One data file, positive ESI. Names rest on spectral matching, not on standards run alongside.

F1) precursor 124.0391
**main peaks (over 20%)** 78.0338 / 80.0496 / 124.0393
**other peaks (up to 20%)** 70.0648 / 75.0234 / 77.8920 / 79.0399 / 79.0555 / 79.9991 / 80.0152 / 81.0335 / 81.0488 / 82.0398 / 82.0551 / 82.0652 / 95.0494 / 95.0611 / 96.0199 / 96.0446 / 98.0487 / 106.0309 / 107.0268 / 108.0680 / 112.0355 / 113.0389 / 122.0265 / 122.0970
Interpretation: Ion formula probably C6H6NO2+. Possibly formed in the source. Estimated probability 0.82. Eluted at 0.6 min.
Fragment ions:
  124.0393: precursor
  96.0446: C5H6NO+ loss of CO
  80.0496: C5H6N+ loss of CO2
  78.0338: C5H4N+ loss of CH2O2

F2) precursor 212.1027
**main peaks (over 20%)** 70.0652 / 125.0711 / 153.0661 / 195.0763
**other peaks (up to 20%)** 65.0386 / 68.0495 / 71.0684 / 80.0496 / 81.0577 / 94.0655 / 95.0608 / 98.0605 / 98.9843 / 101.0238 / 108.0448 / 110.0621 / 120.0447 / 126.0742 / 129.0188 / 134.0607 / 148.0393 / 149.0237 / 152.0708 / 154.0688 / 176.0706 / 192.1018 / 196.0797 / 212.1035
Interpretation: C9H14N3O3+; most likely C9H13N3O3 as [M+H]+. No structure assigned. Estimated probability 0.96. Eluted at 0.8 min.
Chance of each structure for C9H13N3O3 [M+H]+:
  NC(=O)CC1NC(=O)C2CCCN2C1=O (in silico) 0.12
  none of these 0.88
Fragment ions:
  212.1035: precursor
  195.0763: C9H11N2O3+ loss of NH3
  153.0661: C7H9N2O2+ loss of C2H5NO
  152.0708: C8H10NO2+ loss of CH4N2O
  148.0393: C8H6NO2+ loss of CH8N2O
  134.0607: C8H8NO+ loss of CH6N2O2
  125.0711: C6H9N2O+ loss of C3H5NO2
  70.0652: C4H8N+ loss of C5H6N2O3

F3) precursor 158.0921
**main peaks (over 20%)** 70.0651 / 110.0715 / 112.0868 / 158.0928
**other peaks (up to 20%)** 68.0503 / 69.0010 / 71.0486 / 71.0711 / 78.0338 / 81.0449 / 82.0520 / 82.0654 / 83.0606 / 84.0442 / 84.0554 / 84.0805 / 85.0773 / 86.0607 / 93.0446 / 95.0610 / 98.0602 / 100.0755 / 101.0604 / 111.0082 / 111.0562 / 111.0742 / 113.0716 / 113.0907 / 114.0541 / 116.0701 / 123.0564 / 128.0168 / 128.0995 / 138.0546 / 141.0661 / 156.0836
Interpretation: C6H12N3O2+; most likely C6H11N3O2 as [M+H]+. No structure assigned. Class: Carboxylic acids and derivatives. Estimated probability 0.93. Eluted at 0.7 min.
Chance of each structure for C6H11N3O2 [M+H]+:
  2-amino-5-(cyanoamino)pentanoic acid, N#CNCCCC(N)C(=O)O 0.30
  NC1=NCCCC(C(=O)O)N1 0.23
  2-amino-2-(propyliminomethylimino)acetic acid, CCCN=CN=C(N)C(=O)O 0.04
  none of these 0.43
Fragment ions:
  158.0928: precursor
  141.0661: C6H9N2O2+ loss of NH3
  113.0716: C5H9N2O+ loss of CH3NO
  112.0868: C5H10N3+ loss of CH2O2
  110.0715: C5H8N3+ loss of CH4O2
  101.0604: C5H9O2+ loss of CH3N3
  100.0755: C5H10NO+ loss of CH2N2O
  98.0602: C5H8NO+ loss of CH4N2O
  95.0610: C5H7N2+ loss of CH5NO2
  84.0805: C5H10N+ loss of CH2N2O2
  70.0651: C4H8N+ loss of C2H4N2O2

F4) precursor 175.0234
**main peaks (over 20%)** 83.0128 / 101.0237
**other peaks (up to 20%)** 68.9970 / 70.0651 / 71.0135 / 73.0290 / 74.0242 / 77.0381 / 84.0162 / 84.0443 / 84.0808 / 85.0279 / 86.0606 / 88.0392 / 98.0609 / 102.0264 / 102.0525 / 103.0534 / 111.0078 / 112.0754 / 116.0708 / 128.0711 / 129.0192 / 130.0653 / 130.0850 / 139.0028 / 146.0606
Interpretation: C6H7O6+; most likely C6H6O6 as [M+H]+. No structure assigned. Estimated probability 0.91. Eluted at 0.8 min.
Chance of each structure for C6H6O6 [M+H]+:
  Aconitic acid, O=C(O)C=C(CC(=O)O)C(=O)O 0.23
  4,5,6-trihydroxycyclohexane-1,2,3-trione, O=C1C(=O)C(O)C(O)C(O)C1=O 0.15
  5-oxooxolane-2,3-dicarboxylic acid, O=C1CC(C(=O)O)C(C(=O)O)O1 0.07
  none of these 0.55
Fragment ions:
  111.0078: C5H3O3+ loss of CH2O2 + H2O
  101.0237: C4H5O3+ loss of C2H2O3
  83.0128: C4H3O2+ loss of C2H4O4
  68.9970: C3HO2+ loss of C3H6O4

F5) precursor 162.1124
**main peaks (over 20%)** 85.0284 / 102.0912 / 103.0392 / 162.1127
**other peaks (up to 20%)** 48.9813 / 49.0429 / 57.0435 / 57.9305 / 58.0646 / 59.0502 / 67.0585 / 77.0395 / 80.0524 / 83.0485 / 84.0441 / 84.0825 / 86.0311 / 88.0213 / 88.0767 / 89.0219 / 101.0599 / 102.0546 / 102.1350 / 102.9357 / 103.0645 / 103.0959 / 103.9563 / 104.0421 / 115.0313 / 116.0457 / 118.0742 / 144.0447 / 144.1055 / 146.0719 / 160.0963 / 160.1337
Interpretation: The ion is C7H16NO3+. Class: Organonitrogen compounds. Estimated probability 1.00. Eluted at 0.5 min.
Fragment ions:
  162.1127: precursor
  103.0392: C4H7O3+ loss of C3H9N
  102.0912: C5H12NO+ loss of C2H4O2
  101.0599: C5H9O2+ loss of C2H7NO
  85.0284: C4H5O2+ loss of C3H11NO
  84.0441: C4H6NO+ loss of C3H10O2
  83.0485: C5H7O+ loss of C2H9NO2

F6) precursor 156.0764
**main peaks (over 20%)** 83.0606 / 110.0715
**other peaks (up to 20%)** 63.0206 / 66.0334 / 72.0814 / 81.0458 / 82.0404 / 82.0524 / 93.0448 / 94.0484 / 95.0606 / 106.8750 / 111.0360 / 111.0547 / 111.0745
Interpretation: histidine, C6H9N3O2, [M+H]+, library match (level 2). SMILES NC(Cc1cnc[nH]1)C(=O)O. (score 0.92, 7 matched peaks). Eluted at 0.4 min.
Fragment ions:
  111.0547: C5H7N2O+ loss of CH3NO
  110.0715: C5H8N3+ histidine immonium
  95.0606: C5H7N2+ loss of CH3NO2
  93.0448: C5H5N2+ loss of CH5NO2
  83.0606: C4H7N2+ loss of C2H3NO2
  81.0458: C4H5N2+ loss of C2H5NO2

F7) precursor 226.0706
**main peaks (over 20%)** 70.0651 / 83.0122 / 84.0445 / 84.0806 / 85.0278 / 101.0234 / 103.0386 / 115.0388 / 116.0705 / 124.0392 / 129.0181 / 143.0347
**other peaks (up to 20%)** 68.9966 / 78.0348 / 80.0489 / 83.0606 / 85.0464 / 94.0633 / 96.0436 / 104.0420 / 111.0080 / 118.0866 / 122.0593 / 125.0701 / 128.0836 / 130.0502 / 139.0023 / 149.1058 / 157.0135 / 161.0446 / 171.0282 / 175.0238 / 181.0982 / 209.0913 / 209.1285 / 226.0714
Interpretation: C10H12NO5+; most likely C10H11NO5 as [M+H]+. No structure assigned. Estimated probability 0.76. Eluted at 0.6 min.
Fragment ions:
  226.0714: precursor
  171.0282: C7H7O5+ loss of C3H5N
  161.0446: C6H9O5+ loss of C4H3N
  157.0135: C6H5O5+ loss of C4H7N
  143.0347: C6H7O4+ loss of C4H5NO
  130.0502: C5H8NO3+ loss of C5H4O2
  129.0181: C5H5O4+ loss of C5H7NO
  124.0392: C6H6NO2+ loss of C4H6O3
  115.0388: C5H7O3+ loss of C5H5NO2
  111.0080: C5H3O3+ loss of C5H9NO2
  103.0386: C4H7O3+ loss of C6H5NO2
  101.0234: C4H5O3+ loss of C6H7NO2
  96.0436: C5H6NO+ loss of C5H6O4
  85.0278: C4H5O2+ loss of C6H7NO3
  84.0445: C4H6NO+ loss of C6H6O4
  83.0122: C4H3O2+ loss of C6H9NO3
  80.0489: C5H6N+ loss of C5H6O5
  78.0348: C5H4N+ loss of C5H8O5
  70.0651: C4H8N+ loss of C6H4O5
  68.9966: C3HO2+ loss of C7H11NO3

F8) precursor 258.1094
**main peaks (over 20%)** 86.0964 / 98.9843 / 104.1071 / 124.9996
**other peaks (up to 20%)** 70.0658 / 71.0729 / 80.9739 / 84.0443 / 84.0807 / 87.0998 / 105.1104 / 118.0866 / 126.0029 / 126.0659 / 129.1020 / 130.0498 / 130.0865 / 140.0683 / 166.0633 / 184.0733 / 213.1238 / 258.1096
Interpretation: Formula C8H21NO6P, ion [M]+. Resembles Glycero-3-phosphocholine (C[N+](C)(C)CCOP(=O)(O)OCC(O)CO) but not peak for peak; possibly an isomer. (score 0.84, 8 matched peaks). Eluted at 0.6 min.
Fragment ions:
  258.1096: precursor
  184.0733: C5H15NO4P+ loss of C3H6O2
  124.9996: C2H6O4P+ loss of C6H15NO2
  104.1071: C5H14NO+ loss of C3H7O5P
  98.9843: H4O4P+ loss of C8H17NO2
  86.0964: C5H12N+ loss of C3H9O6P

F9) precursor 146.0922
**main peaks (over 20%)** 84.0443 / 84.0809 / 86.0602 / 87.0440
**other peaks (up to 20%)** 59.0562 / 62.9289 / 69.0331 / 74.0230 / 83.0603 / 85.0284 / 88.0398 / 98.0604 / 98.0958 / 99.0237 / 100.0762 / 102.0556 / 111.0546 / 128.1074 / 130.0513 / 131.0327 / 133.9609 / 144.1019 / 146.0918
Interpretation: C5H12N3O2+; most likely C5H11N3O2 as [M+H]+. No structure assigned. Class: Carboxylic acids and derivatives. Estimated probability 0.91. Eluted at 0.6 min.
Chance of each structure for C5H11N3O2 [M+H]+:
  4-guanidinobutanoic acid, NC(N)=NCCCC(=O)O 0.37
  none of these 0.63
Fragment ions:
  146.0918: precursor
  102.0556: C4H8NO2+ loss of CH4N2
  87.0440: C4H7O2+ loss of CH5N3
  86.0602: C4H8NO+ loss of CH4N2O
  84.0443: C4H6NO+ loss of CH6N2O

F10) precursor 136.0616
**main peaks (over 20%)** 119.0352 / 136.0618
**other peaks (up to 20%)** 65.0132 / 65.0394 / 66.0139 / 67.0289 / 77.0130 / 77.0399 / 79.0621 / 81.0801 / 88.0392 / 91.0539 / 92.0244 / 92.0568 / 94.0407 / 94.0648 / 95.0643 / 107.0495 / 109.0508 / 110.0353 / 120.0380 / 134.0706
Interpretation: C5H5N5, [M+H]+: Adenine or an isomer (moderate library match). Nc1ncnc2[nH]cnc12. Compound class: Imidazopyrimidines. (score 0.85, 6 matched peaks). Eluted at 0.7 min.
Fragment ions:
  136.0618: precursor
  119.0352: C5H3N4+ loss of NH3
  109.0508: C4H5N4+ loss of HCN
  94.0407: C4H4N3+ loss of CH2N2
  92.0244: C4H2N3+ loss of CH4N2
  67.0289: C3H3N2+ loss of C2H3N3
  65.0132: C3HN2+ loss of C2H5N3

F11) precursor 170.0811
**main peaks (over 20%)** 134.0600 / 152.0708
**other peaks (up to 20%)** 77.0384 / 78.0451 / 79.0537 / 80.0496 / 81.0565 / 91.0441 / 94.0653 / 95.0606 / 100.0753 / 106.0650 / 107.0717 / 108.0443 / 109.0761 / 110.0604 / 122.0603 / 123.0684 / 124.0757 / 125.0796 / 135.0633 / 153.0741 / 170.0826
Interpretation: C8H12NO3+; most likely C8H11NO3 as [M+H]+. No structure assigned. Estimated probability 0.98. Eluted at 0.5 min.
Chance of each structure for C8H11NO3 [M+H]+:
  pyridoxine, Cc1ncc(CO)c(CO)c1O 0.49
  5,6-bis(hydroxymethyl)-2-methylpyridin-3-ol, Cc1nc(CO)c(CO)cc1O 0.08
  2,5-bis(hydroxymethyl)-4-methylpyridin-3-ol, Cc1c(CO)cnc(CO)c1O 0.04
  3,5-bis(hydroxymethyl)-6-methyl-1H-pyridin-2-one, Cc1[nH]c(=O)c(CO)cc1CO 0.04
  [4,5-bis(hydroxymethyl)-3-pyridinyl]methanol, OCc1cncc(CO)c1CO 0.04
  none of these 0.31
Fragment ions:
  152.0708: C8H10NO2+ loss of H2O
  134.0600: C8H8NO+ loss of 2 H2O
  124.0757: C7H10NO+ loss of CH2O2
  106.0650: C7H8N+ loss of CH2O2 + H2O
  94.0653: C6H8N+ loss of C2H4O3
  80.0496: C5H6N+ loss of C3H6O3
  77.0384: C6H5+ loss of C2H7NO3

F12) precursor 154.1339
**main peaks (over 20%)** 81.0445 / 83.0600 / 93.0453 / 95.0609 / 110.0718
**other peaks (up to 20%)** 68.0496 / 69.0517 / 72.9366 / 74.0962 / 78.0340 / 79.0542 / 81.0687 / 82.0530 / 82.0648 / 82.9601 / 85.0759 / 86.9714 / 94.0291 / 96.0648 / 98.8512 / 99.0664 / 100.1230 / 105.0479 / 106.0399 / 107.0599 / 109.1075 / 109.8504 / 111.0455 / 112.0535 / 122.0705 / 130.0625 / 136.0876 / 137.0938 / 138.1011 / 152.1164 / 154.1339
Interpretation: C8H16N3+; most likely C8H15N3 as [M+H]+. No structure assigned. Estimated probability 0.97. Eluted at 0.4 min.
Fragment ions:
  154.1339: precursor
  110.0718: C5H8N3+ loss of C3H8
  95.0609: C5H7N2+ loss of C3H9N
  83.0600: C4H7N2+ loss of C4H9N
  81.0445: C4H5N2+ loss of C4H11N
  68.0496: C4H6N+ loss of C4H10N2

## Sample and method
Organism: Penicillium citrinum
MS platform: impact II
Study design: A set of extracts from Amazonian fungal strains (endophytes, soil and sediment fungi) analyzed by LC-MS on an Impact II instrument. Runs are different species, with no treatment groups.
Preparation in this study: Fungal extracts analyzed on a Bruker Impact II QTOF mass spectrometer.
Sample metadata: material: fungal extract
Project: Set of Amazonian fungal strains part 3
